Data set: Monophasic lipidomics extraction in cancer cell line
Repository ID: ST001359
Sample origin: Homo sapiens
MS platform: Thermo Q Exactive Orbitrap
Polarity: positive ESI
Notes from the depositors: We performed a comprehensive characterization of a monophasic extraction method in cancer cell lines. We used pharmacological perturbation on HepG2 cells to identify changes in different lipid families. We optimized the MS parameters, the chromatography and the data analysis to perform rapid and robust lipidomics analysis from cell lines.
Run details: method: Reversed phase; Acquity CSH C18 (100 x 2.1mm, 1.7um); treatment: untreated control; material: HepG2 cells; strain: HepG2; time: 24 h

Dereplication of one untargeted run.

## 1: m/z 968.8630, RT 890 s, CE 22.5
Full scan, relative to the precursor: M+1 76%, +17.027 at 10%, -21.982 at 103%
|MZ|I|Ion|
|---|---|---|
|81.070|7.3|C6H9+|
|95.085|16.5|C7H11+|
|97.101|6.5|C7H13+|
|265.254|6.6|C18H33O+|
|331.299|7.7|C23H39O+|
|589.520|6.8|C38H69O4+|
|591.544|8.3||
|603.534|40.0|C39H71O4+|
|669.581|100.0|C44H77O4+|
|809.429|6.8||
Annotation?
Likely formula C62H110O6 ([M+NH4]+, ion C62H114NO6+). Likely class: Glycerolipids. Estimated probability 0.92.

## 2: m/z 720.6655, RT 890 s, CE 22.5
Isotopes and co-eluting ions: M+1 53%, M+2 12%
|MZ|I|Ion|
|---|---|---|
|95.086|2.7||
|109.101|2.7||
|135.117|4.5|C10H15+|
|147.117|8.3|C11H15+|
|161.132|10.8|C12H17+|
|175.148|3.7||
|215.179|2.3||
|243.210|3.3||
|369.352|100.0|C27H45+|
|658.838|2.6||
Identity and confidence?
cholesteryl ester; CE 22:3; C49H82O2; [M+NH4]+.

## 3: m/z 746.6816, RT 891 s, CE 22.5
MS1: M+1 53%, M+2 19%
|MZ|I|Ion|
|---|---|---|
|121.101|3.7||
|147.117|4.8|C11H15+|
|161.134|3.9||
|245.940|3.2||
|259.244|4.2||
|273.253|3.0||
|299.292|3.1||
|369.351|100.0|C27H45+|
|704.198|3.7||
|722.841|3.0||
What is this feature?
[M+NH4]+ of CE 24:4, C51H84O2 (rule-based lipid annotation).

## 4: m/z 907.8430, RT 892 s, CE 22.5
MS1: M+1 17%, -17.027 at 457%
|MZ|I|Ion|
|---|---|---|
|578.522|35.2||
|579.525|59.9||
|580.528|35.4|C36H70NO4+|
|605.545|36.7|C34H73N2O6+|
|606.552|71.7||
|607.557|100.0||
|608.560|67.9|C38H74NO4+|
|632.569|22.2||
|633.573|46.6||
|634.575|36.9|C40H76NO4+|
Annotation?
Ion formula C56H111N2O6+; adduct and structure open. This ion alone may not settle the call. Estimated probability 0.98.

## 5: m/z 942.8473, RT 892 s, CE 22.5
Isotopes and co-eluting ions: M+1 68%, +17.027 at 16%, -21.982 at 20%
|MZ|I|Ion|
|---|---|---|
|95.086|21.9|C7H11+|
|577.520|31.7|C37H69O4+|
|591.536|24.5|C38H71O4+|
|605.549|52.4|C39H73O4+|
|617.546|20.4||
|619.566|19.9|C40H75O4+|
|629.544|18.7||
|641.548|39.8|C42H73O4+|
|643.565|100.0|C42H75O4+|
|669.584|35.9|C44H77O4+|
Annotation?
[M+NH4]+ of TG 57:4, C60H108O6 (rule-based lipid annotation).
